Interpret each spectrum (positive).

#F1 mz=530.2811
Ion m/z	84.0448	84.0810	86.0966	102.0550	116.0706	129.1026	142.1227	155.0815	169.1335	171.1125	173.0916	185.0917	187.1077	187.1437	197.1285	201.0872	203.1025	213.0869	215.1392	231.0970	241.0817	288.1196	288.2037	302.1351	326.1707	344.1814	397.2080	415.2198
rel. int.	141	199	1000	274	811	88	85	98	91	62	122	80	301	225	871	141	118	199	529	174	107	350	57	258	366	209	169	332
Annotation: Likely formula C23H39N5O9 ([M+H]+, ion C23H40N5O9+). Class: Polypeptides. tR 168 s.
Peak assignments: 84.0448 C4H6NO+ | 84.0810 C5H10N+ | 86.0966 C5H12N+ | 102.0550 C4H8NO2+ | 116.0706 C5H10NO2+ | 129.1026 C6H13N2O+ | 142.1227 C8H16NO+ | 155.0815 C7H11N2O2+ | 169.1335 C9H17N2O+ | 171.1125 C8H15N2O2+ | 173.0916 C7H13N2O3+ | 185.0917 C8H13N2O3+ | 187.1077 C8H15N2O3+ | 187.1437 C9H19N2O2+ | 197.1285 C10H17N2O2+ | 201.0872 C8H13N2O4+ | 203.1025 C8H15N2O4+ | 213.0869 C9H13N2O4+ | 215.1392 C10H19N2O3+ | 231.0970 C9H15N2O5+ | 241.0817 C10H13N2O5+ | 288.1196 C11H18N3O6+ | 288.2037 C12H26N5O3+ | 302.1351 C12H20N3O6+ | 326.1707 C15H24N3O5+ | 344.1814 C15H26N3O6+ loss of C8H14N2O3 | 397.2080 C18H29N4O6+ loss of C5H11NO3 | 415.2198 C18H31N4O7+ loss of C5H9NO2

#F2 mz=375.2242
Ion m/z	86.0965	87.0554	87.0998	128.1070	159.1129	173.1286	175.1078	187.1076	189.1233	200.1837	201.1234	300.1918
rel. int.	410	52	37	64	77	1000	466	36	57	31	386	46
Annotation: Likely formula C16H30N4O6 ([M+H]+, ion C16H31N4O6+). tR 169 s.
Peak assignments: 86.0965 C5H12N+ | 87.0554 C3H7N2O+ | 128.1070 C7H14NO+ | 159.1129 C7H15N2O2+ | 173.1286 C8H17N2O2+ | 175.1078 C7H15N2O3+ | 189.1233 C8H17N2O3+ loss of C8H14N2O3 | 201.1234 C9H17N2O3+ loss of C7H14N2O3 | 300.1918 C14H26N3O4+ loss of C2H5NO2
Chance of each structure for C16H30N4O6 [M+H]+: 7% CCC(C)C(NC(=O)C(N)CO)C(=O)NC(C(=O)NCC(=O)O)C(C)C (in silico) | 5% CC(C)CC(NC(=O)C(N)CO)C(=O)NC(C(=O)NCC(=O)O)C(C)C (in silico) | 88% something else

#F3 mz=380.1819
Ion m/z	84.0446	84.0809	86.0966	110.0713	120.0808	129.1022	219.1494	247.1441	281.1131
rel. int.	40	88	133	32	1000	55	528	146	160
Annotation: Likely formula C18H25N3O6 ([M+H]+, ion C18H26N3O6+). Class: Polypeptides. tR 170 s.
Peak assignments: 84.0809 C5H10N+ | 86.0966 C5H12N+ | 120.0808 C8H10N+ | 129.1022 C6H13N2O+ | 219.1494 C13H19N2O+ loss of C5H7NO5 | 247.1441 C14H19N2O2+ loss of C4H7NO4 | 281.1131 C13H17N2O5+ loss of C5H9NO
Chance of each structure for C18H25N3O6 [M+H]+: 19% Phe-Val-Asp, CC(C)C(NC(=O)C(N)Cc1ccccc1)C(=O)NC(CC(=O)O)C(=O)O | 3% Val-Phe-Asp, CC(C)C(N)C(=O)NC(Cc1ccccc1)C(=O)NC(CC(=O)O)C(=O)O | 78% something else

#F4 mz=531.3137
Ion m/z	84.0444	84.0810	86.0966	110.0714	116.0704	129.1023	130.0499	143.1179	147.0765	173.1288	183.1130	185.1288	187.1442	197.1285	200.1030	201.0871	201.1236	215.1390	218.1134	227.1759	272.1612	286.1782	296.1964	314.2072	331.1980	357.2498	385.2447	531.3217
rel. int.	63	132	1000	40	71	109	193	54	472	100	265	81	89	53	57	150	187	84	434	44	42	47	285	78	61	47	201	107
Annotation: Likely formula C23H42N6O8 ([M+H]+, ion C23H43N6O8+). tR 172 s.
Peak assignments: 84.0444 C4H6NO+ | 84.0810 C5H10N+ | 86.0966 C5H12N+ | 110.0714 C5H8N3+ | 116.0704 C5H10NO2+ | 129.1023 C6H13N2O+ | 130.0499 C5H8NO3+ | 143.1179 C7H15N2O+ | 147.0765 C5H11N2O3+ | 173.1288 C8H17N2O2+ | 183.1130 C9H15N2O2+ | 185.1288 C9H17N2O2+ | 187.1442 C9H19N2O2+ | 197.1285 C10H17N2O2+ | 200.1030 C8H14N3O3+ | 201.0871 C8H13N2O4+ | 201.1236 C9H17N2O3+ | 215.1390 C10H19N2O3+ | 218.1134 C8H16N3O4+ | 227.1759 C12H23N2O2+ | 272.1612 C12H22N3O4+ | 296.1964 C15H26N3O3+ | 314.2072 C15H28N3O4+ | 331.1980 C14H27N4O5+ | 357.2498 C17H33N4O4+ loss of C6H10N2O4 | 385.2447 C18H33N4O5+ loss of C5H10N2O3

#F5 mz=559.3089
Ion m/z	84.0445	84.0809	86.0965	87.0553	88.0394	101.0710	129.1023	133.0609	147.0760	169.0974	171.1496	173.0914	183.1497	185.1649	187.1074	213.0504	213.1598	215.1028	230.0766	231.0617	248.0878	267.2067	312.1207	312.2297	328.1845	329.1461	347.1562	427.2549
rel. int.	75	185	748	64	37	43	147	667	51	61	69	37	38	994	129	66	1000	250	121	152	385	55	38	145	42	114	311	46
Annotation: Likely formula C24H42N6O9 ([M+H]+, ion C24H43N6O9+). tR 176 s.
Peak assignments: 84.0445 C4H6NO+ | 84.0809 C5H10N+ | 86.0965 C5H12N+ | 87.0553 C3H7N2O+ | 101.0710 C4H9N2O+ | 129.1023 C6H13N2O+ | 133.0609 C4H9N2O3+ | 147.0760 C5H11N2O3+ | 169.0974 C8H13N2O2+ | 171.1496 C9H19N2O+ | 185.1649 C10H21N2O+ | 187.1074 C8H15N2O3+ | 213.0504 C8H9N2O5+ | 213.1598 C11H21N2O2+ | 215.1028 C9H15N2O4+ | 230.0766 C8H12N3O5+ | 231.0617 C8H11N2O6+ | 248.0878 C8H14N3O6+ | 267.2067 C15H27N2O2+ | 329.1461 C13H21N4O6+ | 347.1562 C13H23N4O7+ | 427.2549 C20H35N4O6+ loss of C4H8N2O3

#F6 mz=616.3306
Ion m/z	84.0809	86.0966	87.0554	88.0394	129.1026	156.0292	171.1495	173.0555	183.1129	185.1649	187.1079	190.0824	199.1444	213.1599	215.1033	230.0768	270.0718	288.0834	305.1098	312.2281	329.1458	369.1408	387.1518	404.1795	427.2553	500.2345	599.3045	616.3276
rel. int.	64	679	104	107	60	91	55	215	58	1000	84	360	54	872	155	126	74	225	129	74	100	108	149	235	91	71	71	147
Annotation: Likely formula C26H45N7O10 ([M+H]+, ion C26H46N7O10+). tR 177 s.
Peak assignments: 84.0809 C5H10N+ | 86.0966 C5H12N+ | 87.0554 C3H7N2O+ | 88.0394 C3H6NO2+ | 129.1026 C6H13N2O+ | 156.0292 C6H6NO4+ | 171.1495 C9H19N2O+ | 173.0555 C6H9N2O4+ | 183.1129 C9H15N2O2+ | 185.1649 C10H21N2O+ | 187.1079 C8H15N2O3+ | 190.0824 C6H12N3O4+ | 199.1444 C10H19N2O2+ | 213.1599 C11H21N2O2+ | 230.0768 C8H12N3O5+ | 270.0718 C10H12N3O6+ | 305.1098 C10H17N4O7+ | 312.2281 C16H30N3O3+ | 329.1458 C13H21N4O6+ | 369.1408 C15H21N4O7+ | 387.1518 C15H23N4O8+ | 404.1795 C17H28N2O9+• | 500.2345 C21H34N5O9+ loss of C5H12N2O | 599.3045 C26H43N6O10+ loss of NH3 | 616.3276 precursor

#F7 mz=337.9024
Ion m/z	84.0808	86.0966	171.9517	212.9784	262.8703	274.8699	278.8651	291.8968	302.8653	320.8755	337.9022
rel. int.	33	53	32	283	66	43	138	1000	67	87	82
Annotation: C9H9Br2NO3, [M+H]+: 3,5-Dibromo-L-tyrosine or an isomer (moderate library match). NC(Cc1cc(Br)c(O)c(Br)c1)C(=O)O. Compound class: Carboxylic acids and derivatives. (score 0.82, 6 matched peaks). tR 180 s.
Peak assignments: 212.9784 C8H8BrNO+• | 278.8651 C7H5Br2O2+ loss of C2H5NO | 291.8968 C8H8Br2NO+ loss of CH2O2 | 337.9022 precursor

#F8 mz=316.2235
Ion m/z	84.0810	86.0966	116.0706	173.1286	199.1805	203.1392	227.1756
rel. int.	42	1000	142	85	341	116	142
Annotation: Likely formula C15H29N3O4 ([M+H]+, ion C15H30N3O4+). tR 180 s.
Peak assignments: 84.0810 C5H10N+ | 86.0966 C5H12N+ | 116.0706 C5H10NO2+ | 173.1286 C8H17N2O2+ loss of C7H13NO2 | 199.1805 C11H23N2O+ loss of C4H7NO3 | 203.1392 C9H19N2O3+ loss of C6H11NO | 227.1756 C12H23N2O2+ loss of C3H7NO2

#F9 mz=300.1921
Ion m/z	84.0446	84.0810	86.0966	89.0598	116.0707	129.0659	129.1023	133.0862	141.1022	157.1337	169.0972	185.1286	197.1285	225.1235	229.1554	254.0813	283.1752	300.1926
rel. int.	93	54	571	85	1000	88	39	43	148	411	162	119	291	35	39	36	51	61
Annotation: Likely formula C14H25N3O4 ([M+H]+, ion C14H26N3O4+). Class: Carboxylic acids and derivatives. tR 182 s.
Peak assignments: 84.0446 C4H6NO+ | 84.0810 C5H10N+ | 86.0966 C5H12N+ | 116.0707 C5H10NO2+ loss of C9H16N2O2 | 129.0659 C5H9N2O2+ loss of C9H17NO2 | 141.1022 C7H13N2O+ loss of C7H13NO3 | 157.1337 C8H17N2O+ loss of C6H9NO3 | 169.0972 C8H13N2O2+ loss of C6H13NO2 | 185.1286 C9H17N2O2+ loss of C5H9NO2 | 197.1285 C10H17N2O2+ loss of C4H9NO2 | 300.1926 precursor
Chance of each structure for C14H25N3O4 [M+H]+: 11% Ala-Ile-Pro, CCC(C)C(NC(=O)C(C)N)C(=O)N1CCCC1C(=O)O | 9% Ala-Leu-Pro, CC(C)CC(NC(=O)C(C)N)C(=O)N1CCCC1C(=O)O | 80% something else

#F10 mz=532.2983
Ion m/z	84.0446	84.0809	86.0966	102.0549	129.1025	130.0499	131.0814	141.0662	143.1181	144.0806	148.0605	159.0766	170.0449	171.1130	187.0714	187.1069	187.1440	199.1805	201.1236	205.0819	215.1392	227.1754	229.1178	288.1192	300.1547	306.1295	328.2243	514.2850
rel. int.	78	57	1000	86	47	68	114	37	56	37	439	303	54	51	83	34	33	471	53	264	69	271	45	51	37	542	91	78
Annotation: Likely formula C23H41N5O9 ([M+H]+, ion C23H42N5O9+). Class: Polypeptides. tR 183 s.
Peak assignments: 84.0446 C4H6NO+ | 84.0809 C5H10N+ | 86.0966 C5H12N+ | 102.0549 C4H8NO2+ | 129.1025 C6H13N2O+ | 130.0499 C5H8NO3+ | 131.0814 C5H11N2O2+ | 143.1181 C7H15N2O+ | 148.0605 C5H10NO4+ | 159.0766 C6H11N2O3+ | 170.0449 C7H8NO4+ | 171.1130 C8H15N2O2+ | 187.0714 C7H11N2O4+ | 199.1805 C11H23N2O+ | 201.1236 C9H17N2O3+ | 205.0819 C7H13N2O5+ | 215.1392 C10H19N2O3+ | 227.1754 C12H23N2O2+ | 229.1178 C10H17N2O4+ | 288.1192 C11H18N3O6+ | 306.1295 C11H20N3O7+

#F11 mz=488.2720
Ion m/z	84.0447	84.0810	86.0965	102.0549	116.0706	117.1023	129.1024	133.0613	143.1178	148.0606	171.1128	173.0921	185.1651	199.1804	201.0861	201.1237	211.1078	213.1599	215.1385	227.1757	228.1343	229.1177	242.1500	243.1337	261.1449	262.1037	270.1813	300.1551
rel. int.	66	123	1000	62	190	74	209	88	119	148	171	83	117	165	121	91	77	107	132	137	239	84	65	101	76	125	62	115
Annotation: Likely formula C21H37N5O8 ([M+H]+, ion C21H38N5O8+). tR 184 s.
Peak assignments: 84.0447 C4H6NO+ | 84.0810 C5H10N+ | 86.0965 C5H12N+ | 102.0549 C4H8NO2+ | 116.0706 C5H10NO2+ | 117.1023 C5H13N2O+ | 129.1024 C6H13N2O+ | 133.0613 C4H9N2O3+ | 143.1178 C7H15N2O+ | 148.0606 C5H10NO4+ | 171.1128 C8H15N2O2+ | 173.0921 C7H13N2O3+ | 185.1651 C10H21N2O+ | 199.1804 C11H23N2O+ | 201.0861 C6H11N5O3+• | 201.1237 C9H17N2O3+ | 211.1078 C10H15N2O3+ | 213.1599 C11H21N2O2+ | 215.1385 C10H19N2O3+ | 227.1757 C12H23N2O2+ | 228.1343 C10H18N3O3+ | 229.1177 C10H17N2O4+ | 242.1500 C11H20N3O3+ | 243.1337 C11H19N2O4+ | 261.1449 C11H21N2O5+ | 262.1037 C9H16N3O6+ | 270.1813 C13H24N3O3+ | 300.1551 C13H22N3O5+ loss of C8H16N2O3

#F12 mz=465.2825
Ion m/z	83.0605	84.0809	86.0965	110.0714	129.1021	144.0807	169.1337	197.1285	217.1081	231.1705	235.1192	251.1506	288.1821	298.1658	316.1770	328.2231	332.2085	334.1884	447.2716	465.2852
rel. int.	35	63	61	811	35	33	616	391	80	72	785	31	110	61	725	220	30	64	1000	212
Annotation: Likely formula C22H36N6O5 ([M+H]+, ion C22H37N6O5+). Class: Polypeptides. tR 184 s.
Peak assignments: 84.0809 C5H10N+ | 86.0965 C5H12N+ | 110.0714 C5H8N3+ | 169.1337 C9H17N2O+ | 197.1285 C10H17N2O2+ | 231.1705 C11H23N2O3+ | 235.1192 C11H15N4O2+ | 288.1821 C15H22N5O+ loss of C7H15NO4 | 298.1658 C15H24NO5+ loss of C7H13N5 | 316.1770 C16H22N5O2+ loss of C6H15NO3 | 328.2231 C16H30N3O4+ loss of C6H7N3O | 334.1884 C16H24N5O3+ loss of C6H13NO2 | 447.2716 C22H35N6O4+ loss of H2O | 465.2852 precursor

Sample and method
Organism listed for the study: Coral
Mass spectrometer: Q Exactive
Study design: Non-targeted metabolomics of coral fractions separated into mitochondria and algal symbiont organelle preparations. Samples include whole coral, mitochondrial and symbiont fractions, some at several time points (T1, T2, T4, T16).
Data set: Coral Organelles
Accession: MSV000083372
